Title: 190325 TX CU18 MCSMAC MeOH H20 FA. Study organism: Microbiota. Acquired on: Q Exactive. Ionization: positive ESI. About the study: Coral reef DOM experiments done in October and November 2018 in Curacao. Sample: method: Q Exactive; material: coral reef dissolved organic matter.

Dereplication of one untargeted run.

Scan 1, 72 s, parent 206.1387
- above 40% of base peak: 99.0444 [C5H7O2+]; 206.1383 [C9H20NO4+ (precursor)]
- 10-40%: 88.0762 [C4H10NO+]; 97.0652 [C6H9O+]; 118.0864 [C5H12NO2+]; 132.1019 [C6H14NO2+]; 133.0284; 174.1125 [C8H16NO3+]
- below 10%: 86.0606 [C4H8NO+]; 98.0605 [C5H8NO+]; 112.0759 [C6H10NO+]; 113.0599 [C6H9O2+]; 114.0553; 115.0756 [C6H11O2+]; 142.0863 [C7H12NO2+]; 143.0701 [C7H11O3+]; 156.0653; 156.1018 [C8H14NO2+]
ID: The ion is C9H20NO4+. Confidence 0.94.

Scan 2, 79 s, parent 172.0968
- above 40% of base peak: 96.0448 [C5H6NO+]; 113.0599 [C6H9O2+]; 172.0967 [C8H14NO3+ (precursor)]
- 10-40%: 85.0653 [C5H9O+]; 125.9610; 148.9769; 154.0861 [C8H12NO2+]
- below 10%: 83.0497 [C5H7O+]; 95.0495 [C6H7O+]; 98.0604 [C5H8NO+]; 107.9506; 109.1013; 110.0602 [C6H8NO+]; 111.0442 [C6H7O2+]; 112.0759 [C6H10NO+]; 130.0862 [C6H12NO2+]; 130.9664; 131.0703 [C6H11O3+]
ID: The ion is C8H14NO3+. Confidence 0.99.

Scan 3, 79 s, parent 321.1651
- above 40% of base peak: 125.0710 [C6H9N2O+]; 193.0974 [C10H13N2O2+]; 194.0812 [C10H12NO3+]; 235.1077 [C12H15N2O3+]; 253.1180 [C12H17N2O4+]; 271.1288 [C12H19N2O5+]; 289.1392 [C12H21N2O6+]
- 10-40%: 126.0550 [C6H8NO2+]; 135.0441 [C8H7O2+]; 138.0547 [C7H8NO2+]; 152.0705 [C8H10NO2+]; 167.0815 [C8H11N2O2+]; 177.0659; 195.0645; 203.0821 [C11H11N2O2+]; 209.0933 [C10H13N2O3+]; 303.1313 [C13H21NO7+•]; 303.1622
ID: Ion C13H25N2O7+, likely [M+H]+ of C13H24N2O7; structure open. Confidence 0.91.

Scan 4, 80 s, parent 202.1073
- above 40% of base peak: 83.0497 [C5H7O+]; 84.0449 [C4H6NO+]; 99.0444 [C5H7O2+]; 111.0443 [C6H7O2+]; 125.0598 [C7H9O2+]; 128.0706 [C6H10NO2+]; 142.0862 [C7H12NO2+]; 202.1069 [C9H16NO4+ (precursor)]
- 10-40%: 75.0447 [C3H7O2+]; 96.0448 [C5H6NO+]; 97.0652 [C6H9O+]; 98.0604 [C5H8NO+]; 110.0603 [C6H8NO+]; 124.0758 [C7H10NO+]; 126.0550 [C6H8NO2+]; 143.0337 [C6H7O4+]; 143.0702 [C7H11O3+]; 170.0810 [C8H12NO3+]
ID: The ion is C9H16NO4+. Confidence 1.00.

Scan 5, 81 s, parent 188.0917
- above 40% of base peak: 128.0706 [C6H10NO2+]; 146.0811 [C6H12NO3+]
- 10-40%: 84.0449 [C4H6NO+]; 86.0605 [C4H8NO+]; 96.0448 [C5H6NO+]; 111.0443 [C6H7O2+]; 114.0551 [C5H8NO2+]; 126.0550 [C6H8NO2+]; 156.0653 [C7H10NO3+]; 170.0810 [C8H12NO3+]; 188.0919 [C8H14NO4+ (precursor)]
- below 10%: 82.0657 [C5H8N+]; 83.0497 [C5H7O+]; 97.0287; 98.0604; 100.0760; 110.0603 [C6H8NO+]; 129.0546 [C6H9O3+]
ID: The ion is C8H14NO4+. Possibly formed in the source. Confidence 1.00.

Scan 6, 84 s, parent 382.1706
- above 40% of base peak: 126.0550 [C6H8NO2+]; 138.0549 [C7H8NO2+]; 144.0655 [C6H10NO3+]; 168.0655 [C8H10NO3+]; 186.0760 [C8H12NO4+]; 204.0865 [C8H14NO5+]
- 10-40%: 84.0449 [C4H6NO+]; 96.0448 [C5H6NO+]; 98.0605 [C5H8NO+]
- below 10%: 83.0497 [C5H7O+]; 97.0288 [C5H5O2+]; 111.0443 [C6H7O2+]; 160.0968 [C7H14NO3+]; 332.1331; 350.1398; 364.1052; 364.1534; 365.1346
ID: Ion C15H28NO10+, likely [M+H]+ of C15H27NO10; structure open. Confidence 0.98.

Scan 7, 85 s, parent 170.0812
- above 40% of base peak: 111.0443 [C6H7O2+]; 128.0706 [C6H10NO2+]
- 10-40%: 82.0657 [C5H8N+]; 83.0497 [C5H7O+]; 84.0449 [C4H6NO+]; 110.0603 [C6H8NO+]; 112.0759 [C6H10NO+]; 170.0808 [C8H12NO3+ (precursor)]
- below 10%: 86.0605 [C4H8NO+]; 96.0448 [C5H6NO+]; 98.0604 [C5H8NO+]; 100.0760 [C5H10NO+]; 124.0758 [C7H10NO+]; 124.1122; 126.0550 [C6H8NO2+]; 138.0549; 152.0704 [C8H10NO2+]; 152.1068
ID: The ion is C8H12NO3+. Confidence 1.00.

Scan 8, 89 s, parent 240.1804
- above 40% of base peak: 89.0602 [C4H9O2+]; 195.1227 [C8H19O5+]
- 10-40%: 133.0859
- below 10%: 99.0445 [C5H7O2+]; 107.0705 [C4H11O3+]; 127.0392; 151.0963 [C6H15O4+]; 155.0337; 159.0653; 177.1124 [C8H17O4+]; 180.1379; 208.0593; 222.0754; 222.1095; 222.1473
ID: Ion C10H26NO5+, likely [M+NH4]+ of C10H22O5; structure open. Confidence 0.91.
Possible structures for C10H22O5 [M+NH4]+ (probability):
  3,6,9,12-Tetraoxatetradecan-1-ol, CCOCCOCCOCCOCCO: 43%
  something else: 57%

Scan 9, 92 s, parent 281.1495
- above 40% of base peak: 281.1497 [C14H21N2O4+ (precursor)]
- 10-40%: 245.1284 [C14H17N2O2+]; 263.1386 [C14H19N2O3+]
- below 10%: 81.0453 [C4H5N2+]; 87.0444; 99.0447 [C5H7O2+]; 109.1010; 122.0714; 123.0792; 127.0387 [C6H7O3+]; 139.0386; 165.0542 [C9H9O3+]; 175.1112; 221.1298; 235.1107; 236.0903; 263.1030; 264.0856
ID: The ion is C14H21N2O4+. Confidence 1.00.

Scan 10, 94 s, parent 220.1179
- above 40% of base peak: 111.0443 [C6H7O2+]; 128.0707 [C6H10NO2+]; 170.0811 [C8H12NO3+]
- 10-40%: 83.0497 [C5H7O+]; 84.0449 [C4H6NO+]; 110.0604 [C6H8NO+]; 113.0600 [C6H9O2+]; 126.0551 [C6H8NO2+]; 188.0917 [C8H14NO4+]
- below 10%: 82.0657 [C5H8N+]; 86.0606 [C4H8NO+]; 100.0761 [C5H10NO+]; 114.0551 [C5H8NO2+]; 132.1020 [C6H14NO2+]; 152.0707 [C8H10NO2+]; 156.0655 [C7H10NO3+]; 202.0381; 202.1219
ID: Ion C9H18NO5+, likely [M+H]+ of C9H17NO5; structure open. Confidence 0.98.

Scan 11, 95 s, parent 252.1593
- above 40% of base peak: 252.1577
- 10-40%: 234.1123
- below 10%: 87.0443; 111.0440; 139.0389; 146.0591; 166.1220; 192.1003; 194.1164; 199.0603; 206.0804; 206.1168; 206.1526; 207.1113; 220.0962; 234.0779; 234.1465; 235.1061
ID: Unknown.

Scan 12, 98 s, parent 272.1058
- above 40% of base peak: 272.1062 [C11H18N3O3S+ (precursor)]
- 10-40%: 109.0763 [C6H9N2+]; 142.0560; 170.0744 [C7H12N3S+]; 181.0428 [C8H9N2OS+]; 182.0924 [C8H12N3O2+]; 212.0850 [C9H14N3OS+]; 213.0691 [C9H13N2O2S+]; 230.0956 [C9H16N3O2S+]
- below 10%: 122.0714 [C6H8N3+]; 123.0794; 127.0321 [C5H7N2S+]; 129.0479 [C5H9N2S+]; 135.0440 [C8H7O2+]; 141.0479 [C6H9N2S+]; 192.0766 [C9H10N3O2+]; 224.1033 [C10H14N3O3+]; 240.0798 [C10H14N3O2S+]
ID: Ion C11H18N3O3S+, likely [M+H]+ of C11H17N3O3S; structure open. Confidence 0.99.
Possible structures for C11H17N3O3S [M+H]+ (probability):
  COC(=O)C(Cc1c(SC)ncn1C)NC(C)=O (in silico): 11%
  something else: 89%

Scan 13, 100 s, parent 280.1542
- above 40% of base peak: 280.1549 [C15H22NO4+ (precursor)]
- below 10%: 87.0446 [C4H7O2+]; 113.0601 [C6H9O2+]; 134.0965 [C9H12N+]; 150.0265; 178.0863 [C10H12NO2+]; 182.1175 [C10H16NO2+]; 192.1005; 206.1172 [C12H16NO2+]; 216.1026 [C13H14NO2+]; 216.1387 [C14H18NO+]; 220.1315; 234.1126 [C13H16NO3+]; 234.1476; 262.1037; 262.1443 [C15H20NO3+]; 262.1810; 263.1007
ID: The ion is C15H22NO4+. Confidence 0.95.

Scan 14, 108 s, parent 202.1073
- above 40% of base peak: 75.0447 [C3H7O2+]; 84.0449 [C4H6NO+]; 126.0550 [C6H8NO2+]; 202.1069 [C9H16NO4+ (precursor)]
- 10-40%: 83.0497 [C5H7O+]; 85.0289 [C4H5O2+]; 98.0604 [C5H8NO+]; 99.0444 [C5H7O2+]; 110.0603 [C6H8NO+]; 111.0443 [C6H7O2+]; 128.0706 [C6H10NO2+]; 140.0705 [C7H10NO2+]; 142.0862 [C7H12NO2+]
- below 10%: 124.0758 [C7H10NO+]; 125.0598 [C7H9O2+]; 143.0704 [C7H11O3+]; 170.0811 [C8H12NO3+]; 184.0968 [C9H14NO3+]
ID: The ion is C9H16NO4+. Confidence 1.00.

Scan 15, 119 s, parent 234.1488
- above 40% of base peak: 234.1484 [C14H20NO2+ (precursor)]
- 10-40%: 142.0863 [C7H12NO2+]; 160.0968; 202.1071
- below 10%: 82.0657 [C5H8N+]; 83.0497 [C5H7O+]; 100.0760 [C5H10NO+]; 110.0603 [C6H8NO+]; 111.0444 [C6H7O2+]; 113.0600 [C6H9O2+]; 116.0709 [C5H10NO2+]; 124.0758 [C7H10NO+]; 125.0598 [C7H9O2+]; 128.0706 [C6H10NO2+]; 170.0810; 184.0968; 188.1065 [C12H14NO+]; 216.1021
ID: The ion is C14H20NO2+. Confidence 1.00.

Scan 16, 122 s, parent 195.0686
- above 40% of base peak: 131.0702 [C6H11O3+]
- 10-40%: 75.0447 [C3H7O2+]; 89.0237 [C3H5O3+]; 103.0392 [C4H7O3+]
- below 10%: 121.0496 [C4H9O4+]; 135.0472 [C5H11O2S+]; 163.0421 [C6H11O3S+]; 195.0685 [C7H15O4S+ (precursor)]
ID: Ion C7H15O4S+, likely [M+H]+ of C7H14O4S; structure open. Confidence 0.83.

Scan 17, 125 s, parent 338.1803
- above 40% of base peak: 130.0863 [C6H12NO2+]; 306.1546 [C13H24NO7+]
- 10-40%: 87.0446 [C4H7O2+]; 98.0604 [C5H8NO+]; 146.0811 [C6H12NO3+]; 160.0968 [C7H14NO3+]; 204.1228 [C9H18NO4+]; 288.1439 [C13H22NO6+]
- below 10%: 84.0449 [C4H6NO+]; 88.0762 [C4H10NO+]; 94.0657 [C6H8N+]; 104.0710 [C4H10NO2+]; 126.0916 [C7H12NO+]; 139.0391 [C7H7O3+]; 142.0865 [C7H12NO2+]; 172.0970 [C8H14NO3+]; 320.1172; 321.1087
ID: Ion C14H28NO8+, likely [M+H]+ of C14H27NO8; structure open. Class: Organooxygen compounds. Confidence 0.99.

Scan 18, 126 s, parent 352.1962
- above 40% of base peak: 118.0865 [C5H12NO2+]; 160.0969 [C7H14NO3+]; 174.1125 [C8H16NO3+]; 320.1703 [C14H26NO7+]
- 10-40%: 84.0450 [C4H6NO+]; 85.0291 [C4H5O2+]; 88.0762 [C4H10NO+]; 98.0605 [C5H8NO+]; 102.0556 [C4H8NO2+]; 112.0760 [C6H10NO+]; 114.0918 [C6H12NO+]; 130.0864 [C6H12NO2+]; 132.1020 [C6H14NO2+]; 142.0862 [C7H12NO2+]; 143.0704 [C7H11O3+]; 144.1020 [C7H14NO2+]; 334.1360; 335.1234
ID: Ion C15H30NO8+, likely [M+H]+ of C15H29NO8; structure open. Confidence 0.97.

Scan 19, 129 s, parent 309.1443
- above 40% of base peak: 309.1458 [C15H21N2O5+ (precursor)]
- 10-40%: 291.0974; 291.1337 [C15H19N2O4+]
- below 10%: 85.0290 [C4H5O2+]; 117.0912 [C6H13O2+]; 124.0754 [C7H10NO+]; 124.1122 [C8H14N+]; 126.0550 [C6H8NO2+]; 140.0708 [C7H10NO2+]; 214.0701; 220.0958; 249.1252; 263.1064; 263.1398 [C14H19N2O3+]; 273.1222; 279.1452; 292.0816; 292.1183 [C15H18NO5+]
ID: The ion is C15H21N2O5+. Confidence 0.98.

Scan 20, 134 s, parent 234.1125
- above 40% of base peak: 234.1124 [C13H16NO3+ (precursor)]
- 10-40%: 188.1069 [C12H14NO+]
- below 10%: 83.0497 [C5H7O+]; 99.0444 [C5H7O2+]; 111.0444 [C6H7O2+]; 113.0599 [C6H9O2+]; 115.0393 [C5H7O3+]; 125.0603 [C7H9O2+]; 126.0550 [C6H8NO2+]; 128.0706 [C6H10NO2+]; 142.0499 [C6H8NO3+]; 142.0864 [C7H12NO2+]; 184.0967 [C9H14NO3+]; 190.1223 [C12H16NO+]; 202.1073; 206.1173 [C12H16NO2+]; 216.1021 [C13H14NO2+]; 216.1377
ID: The ion is C13H16NO3+. Confidence 1.00.

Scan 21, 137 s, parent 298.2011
- above 40% of base peak: 186.1124 [C9H16NO3+]; 298.2014 [C16H28NO4+ (precursor)]
- 10-40%: 126.0550 [C6H8NO2+]; 168.1018 [C9H14NO2+]; 280.1903
- below 10%: 80.0500 [C5H6N+]; 83.0860 [C6H11+]; 88.0397 [C3H6NO2+]; 95.0860 [C7H11+]; 137.0959 [C9H13O+]; 164.1069 [C10H14NO+]; 193.1583 [C13H21O+]; 239.1384; 240.1587; 252.0844; 280.0819; 280.1195; 280.1570
ID: The ion is C16H28NO4+. Confidence 1.00.

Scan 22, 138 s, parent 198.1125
- above 40% of base peak: 166.0862 [C9H12NO2+]
- 10-40%: 151.0627 [C8H9NO2+•]
- below 10%: 120.0445 [C7H6NO+]; 123.0679; 174.9849; 198.1120 [C10H16NO3+ (precursor)]
ID: The ion is C10H16NO3+. Confidence 1.00.

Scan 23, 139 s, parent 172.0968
- above 40% of base peak: 96.0448 [C5H6NO+]; 113.0599 [C6H9O2+]; 172.0968 [C8H14NO3+ (precursor)]
- 10-40%: 85.0654 [C5H9O+]; 112.0760 [C6H10NO+]; 148.9770; 154.0862 [C8H12NO2+]
- below 10%: 83.0498; 95.0496 [C6H7O+]; 98.0604 [C5H8NO+]; 107.9507; 109.1014; 110.0603 [C6H8NO+]; 125.9611; 130.0863 [C6H12NO2+]; 130.9664; 131.0703 [C6H11O3+]
ID: The ion is C8H14NO3+. Confidence 0.99.

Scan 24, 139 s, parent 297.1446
- above 40% of base peak: 297.1451 [C14H21N2O5+ (precursor)]
- 10-40%: 124.0758 [C7H10NO+]; 126.0915 [C7H12NO+]; 279.0967; 279.1337 [C14H19N2O4+]
- below 10%: 109.0651 [C7H9O+]; 144.0656 [C6H10NO3+]; 144.1019 [C7H14NO2+]; 145.1047; 153.1022 [C8H13N2O+]; 154.1059; 223.1632; 235.1082 [C12H15N2O3+]; 250.9379; 251.1398 [C13H19N2O3+]; 261.1222; 279.1908; 280.1184 [C14H18NO5+]
ID: The ion is C14H21N2O5+. Confidence 0.95.

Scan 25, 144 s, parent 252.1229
- above 40% of base peak: 234.1122 [C13H16NO3+]
- 10-40%: 252.1233 [C13H18NO4+ (precursor)]
- below 10%: 206.1171; 234.0749
ID: Ion C13H18NO4+, likely [M+H]+ of C13H17NO4; structure open. Confidence 0.96.

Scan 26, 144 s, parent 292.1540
- above 40% of base peak: 292.1544 [C16H22NO4+ (precursor)]
- below 10%: 83.0497 [C5H7O+]; 110.0967 [C7H12N+]; 111.0441 [C6H7O2+]; 129.0548 [C6H9O3+]; 138.0545 [C7H8NO2+]; 162.0910 [C10H12NO+]; 168.0658 [C8H10NO3+]; 182.0808 [C9H12NO3+]; 206.0810 [C11H12NO3+]; 232.1346 [C14H18NO2+]; 246.1105; 246.1503 [C15H20NO2+]; 264.1213; 274.1093; 274.1442 [C16H20NO3+]; 274.1803; 275.1389
ID: The ion is C16H22NO4+. Confidence 0.96.

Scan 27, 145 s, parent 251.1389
- above 40% of base peak: 251.1402 [C13H19N2O3+ (precursor)]
- 10-40%: 233.1292 [C13H17N2O2+]
- below 10%: 117.0912 [C6H13O2+]; 138.0549 [C7H8NO2+]; 146.0600 [C9H8NO+]; 151.0871 [C8H11N2O+]; 163.0749 [C10H11O2+]; 189.1389 [C12H17N2+]; 201.1024 [C12H13N2O+]; 205.0977 [C11H13N2O2+]; 205.1374; 206.0804; 206.1173 [C12H16NO2+]; 215.1191 [C13H15N2O+]; 219.1132 [C12H15N2O2+]; 223.1444 [C12H19N2O2+]; 233.0932; 234.1123 [C13H16NO3+]
ID: The ion is C13H19N2O3+. Confidence 0.98.

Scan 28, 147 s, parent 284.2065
- above 40% of base peak: 89.0602 [C4H9O2+]; 133.0859 [C6H13O3+]; 239.1488 [C10H23O6+]
- 10-40%: 266.1026
- below 10%: 151.0968 [C6H15O4+]; 177.1122; 192.1010; 220.0960; 238.1050; 248.0911; 266.1403; 266.1760; 267.1361
ID: Ion C12H30NO6+, likely [M+NH4]+ of C12H26O6; structure open. Class: Organooxygen compounds. Confidence 0.91.
Possible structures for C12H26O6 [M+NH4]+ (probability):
  3,6,9,12,15-Pentaoxaheptadecan-1-ol, CCOCCOCCOCCOCCOCCO: 41%
  something else: 59%

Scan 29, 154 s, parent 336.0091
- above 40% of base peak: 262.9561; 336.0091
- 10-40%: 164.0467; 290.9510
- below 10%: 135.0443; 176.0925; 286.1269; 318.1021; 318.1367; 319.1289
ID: No annotation.
